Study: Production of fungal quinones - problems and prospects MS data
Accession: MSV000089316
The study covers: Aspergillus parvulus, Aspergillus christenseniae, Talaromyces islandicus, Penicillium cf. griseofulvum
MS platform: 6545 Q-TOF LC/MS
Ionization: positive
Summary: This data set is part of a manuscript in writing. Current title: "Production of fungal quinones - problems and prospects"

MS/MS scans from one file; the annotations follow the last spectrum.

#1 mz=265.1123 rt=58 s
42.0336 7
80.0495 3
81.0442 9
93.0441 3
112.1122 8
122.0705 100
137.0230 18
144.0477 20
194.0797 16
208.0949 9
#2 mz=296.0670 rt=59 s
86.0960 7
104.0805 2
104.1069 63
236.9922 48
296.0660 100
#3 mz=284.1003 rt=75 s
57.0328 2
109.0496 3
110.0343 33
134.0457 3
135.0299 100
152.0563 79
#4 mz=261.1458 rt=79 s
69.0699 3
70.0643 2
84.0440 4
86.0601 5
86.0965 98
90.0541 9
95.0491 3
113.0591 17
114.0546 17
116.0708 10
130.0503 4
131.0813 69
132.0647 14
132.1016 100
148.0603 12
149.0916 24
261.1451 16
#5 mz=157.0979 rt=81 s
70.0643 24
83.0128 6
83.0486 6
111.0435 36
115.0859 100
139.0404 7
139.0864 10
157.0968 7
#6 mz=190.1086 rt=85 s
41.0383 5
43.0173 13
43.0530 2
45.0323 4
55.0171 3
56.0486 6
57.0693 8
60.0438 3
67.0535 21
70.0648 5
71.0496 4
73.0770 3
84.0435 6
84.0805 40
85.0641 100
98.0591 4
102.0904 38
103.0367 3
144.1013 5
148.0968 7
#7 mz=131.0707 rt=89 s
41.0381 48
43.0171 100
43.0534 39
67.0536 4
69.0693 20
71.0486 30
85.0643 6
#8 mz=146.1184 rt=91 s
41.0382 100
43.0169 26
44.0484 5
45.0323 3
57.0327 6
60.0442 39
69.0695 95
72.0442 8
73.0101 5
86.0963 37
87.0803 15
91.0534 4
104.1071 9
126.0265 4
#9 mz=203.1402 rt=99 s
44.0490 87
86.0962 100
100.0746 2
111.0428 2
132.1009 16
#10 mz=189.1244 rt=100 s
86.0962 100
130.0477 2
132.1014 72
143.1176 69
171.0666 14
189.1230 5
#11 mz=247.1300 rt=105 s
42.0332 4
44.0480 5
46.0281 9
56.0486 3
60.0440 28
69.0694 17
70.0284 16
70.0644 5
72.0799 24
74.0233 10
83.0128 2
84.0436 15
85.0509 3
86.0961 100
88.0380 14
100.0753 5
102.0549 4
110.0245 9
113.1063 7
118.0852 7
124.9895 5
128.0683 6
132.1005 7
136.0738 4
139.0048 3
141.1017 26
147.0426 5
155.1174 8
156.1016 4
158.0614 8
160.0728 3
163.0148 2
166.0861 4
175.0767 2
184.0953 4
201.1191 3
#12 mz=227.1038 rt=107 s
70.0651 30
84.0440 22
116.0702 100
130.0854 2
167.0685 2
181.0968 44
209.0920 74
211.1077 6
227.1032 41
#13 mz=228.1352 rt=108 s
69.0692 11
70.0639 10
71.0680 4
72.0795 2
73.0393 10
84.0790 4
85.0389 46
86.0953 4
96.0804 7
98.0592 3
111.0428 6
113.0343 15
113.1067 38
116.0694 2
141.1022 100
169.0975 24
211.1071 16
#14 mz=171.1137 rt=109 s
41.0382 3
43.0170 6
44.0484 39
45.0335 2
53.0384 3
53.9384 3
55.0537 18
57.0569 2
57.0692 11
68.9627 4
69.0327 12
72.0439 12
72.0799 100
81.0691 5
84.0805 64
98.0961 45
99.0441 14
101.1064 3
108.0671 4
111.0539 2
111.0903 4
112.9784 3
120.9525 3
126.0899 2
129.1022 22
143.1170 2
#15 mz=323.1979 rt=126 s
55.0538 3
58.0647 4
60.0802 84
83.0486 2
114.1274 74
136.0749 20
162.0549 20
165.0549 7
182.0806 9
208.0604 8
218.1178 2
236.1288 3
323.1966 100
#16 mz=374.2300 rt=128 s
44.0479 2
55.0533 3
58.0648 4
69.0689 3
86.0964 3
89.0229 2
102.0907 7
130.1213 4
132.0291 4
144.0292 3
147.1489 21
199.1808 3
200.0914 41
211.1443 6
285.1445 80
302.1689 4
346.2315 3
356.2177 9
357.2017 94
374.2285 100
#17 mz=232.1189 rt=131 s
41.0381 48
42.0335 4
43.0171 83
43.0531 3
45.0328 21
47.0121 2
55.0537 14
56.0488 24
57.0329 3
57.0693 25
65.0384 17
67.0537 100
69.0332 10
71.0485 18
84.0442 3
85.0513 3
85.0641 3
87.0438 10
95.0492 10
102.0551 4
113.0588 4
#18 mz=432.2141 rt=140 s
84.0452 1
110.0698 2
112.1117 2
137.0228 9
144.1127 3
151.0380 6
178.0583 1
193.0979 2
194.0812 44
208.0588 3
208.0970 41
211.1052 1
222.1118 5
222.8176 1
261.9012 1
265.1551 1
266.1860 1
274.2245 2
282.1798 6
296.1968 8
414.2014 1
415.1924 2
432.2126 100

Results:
1 (265.1123): The ion is C12H17N4OS+. Likely class: Diazines.
2 (296.0670): C8H20NO6P, seen as [M+K]+; assigned to Glycero-3-phosphocholine, C[N+](C)(C)CCOP(=O)([O-])OCC(O)CO. Likely class: Glycerophospholipids.
Chance of each structure for C8H20NO6P [M+K]+: Glycero-3-phosphocholine, C[N+](C)(C)CCOP(=O)([O-])OCC(O)CO (0.95); something else (0.05)
3 (284.1003): Main product ions: 152.0563 C5H6N5O+, 135.0299 C5H3N4O+, 110.0343 C4H4N3O+. Likely formula C10H13N5O5 ([M+H]+, ion C10H14N5O5+). Likely class: Purine nucleosides.
Chance of each structure for C10H13N5O5 [M+H]+: Guanosine, Nc1nc2c(ncn2C2OC(CO)C(O)C2O)c(=O)[nH]1 (0.40); something else (0.60)
4 (261.1458): Peaks explained: 149.0916 C5H13N2O3+, 132.1016 C6H14NO2+, 131.0813 C5H11N2O2+, 86.0965 C5H12N+. Likely formula C11H20N2O5 ([M+H]+, ion C11H21N2O5+). Likely class: Carboxylic acids and derivatives.
Chance of each structure for C11H20N2O5 [M+H]+: gamma-Glutamylleucine, CC(C)CC(NC(=O)CCC(N)C(=O)O)C(=O)O (0.26); gamma-Glu-Ile, CCC(C)C(NC(=O)CCC(N)C(=O)O)C(=O)O (0.10); something else (0.64)
5 (157.0979): Assigned ions: 115.0859 C5H11N2O+, 111.0435 C6H7O2+, 70.0643 C4H8N+. Likely formula C7H12N2O2 ([M+H]+, ion C7H13N2O2+).
Chance of each structure for C7H12N2O2 [M+H]+: CC(=O)NC1CCCNC1=O (0.27); something else (0.73)
6 (190.1086): The ion is C8H16NO4+.
7 (131.0707): Putatively Mevalolactone (C6H10O3, [M+H]+): O1CCC(C)(O)CC1=O. Class: Organoheterocyclic compounds / Lactones.
8 (146.1184): The ion is C7H16NO2+.
9 (203.1402): The ion is C9H19N2O3+. Likely class: Carboxylic acids and derivatives.
10 (189.1244): Likely formula C8H16N2O3 ([M+H]+, ion C8H17N2O3+). Likely class: Carboxylic acids and derivatives.
Chance of each structure for C8H16N2O3 [M+H]+: Gly-Ile, CCC(C)C(NC(=O)CN)C(=O)O (0.15); Gly-Leu, CC(C)CC(NC(=O)CN)C(=O)O (0.12); something else (0.73)
11 (247.1300): Likely formula C10H18N2O5 ([M+H]+, ion C10H19N2O5+).
Chance of each structure for C10H18N2O5 [M+H]+: Asp-Ile, CCC(C)C(NC(=O)C(N)CC(=O)O)C(=O)O (0.07); aspartylleucine, CC(C)CC(NC(=O)C(N)CC(=O)O)C(=O)O (0.05); beta-Asp-Ile, CCC(C)C(NC(=O)CC(N)C(=O)O)C(=O)O (0.05); something else (0.83)
12 (227.1038): Losses: H2O (water) to 209.0920. Putatively PyroGlu-Pro (C10H14N2O4, [M+H]+): O=C1CCC(C(=O)N2CCCC2C(=O)O)N1 Stereochemistry is not determined. Class: Organic acids and derivatives / Carboxylic acids and derivatives.
13 (228.1352): Likely formula C10H17N3O3 ([M+H]+, ion C10H18N3O3+). Likely class: Carboxylic acids and derivatives.
Chance of each structure for C10H17N3O3 [M+H]+: Cordycedipeptide A, CCC(C)C1NC(=O)C(CC(N)=O)NC1=O (0.38); CC(C)CC1NC(=O)C(CC(N)=O)NC1=O (0.18); something else (0.44)
14 (171.1137): Main product ions: 129.1022 C6H13N2O+, 98.0961 C6H12N+, 84.0805 C5H10N+, 72.0799 C4H10N+, 55.0537 C4H7+, 44.0484 C2H6N+. The ion is C8H15N2O2+. Likely class: Carboxylic acids and derivatives.
15 (323.1979): Fragment formulas: 114.1274 C7H16N+, 60.0802 C3H10N+. Tentative composition C17H27N2O4+.
16 (374.2300): Peaks explained: 357.2017 C17H29N2O6+, 285.1445 C13H21N2O5+, 200.0914 C9H14NO4+. Tentative composition C17H32N3O6+.
17 (232.1189): Assigned ions: 67.0537 C5H7+, 43.0171 C2H3O+. Likely formula C10H17NO5 ([M+H]+, ion C10H18NO5+).
Chance of each structure for C10H17NO5 [M+H]+: CC(=CC(=O)N(O)CCCC(=O)O)CCO (in silico) (0.15); something else (0.85)
18 (432.2141): The ion is C22H30N3O6+. Likely class: Benzene and substituted derivatives.
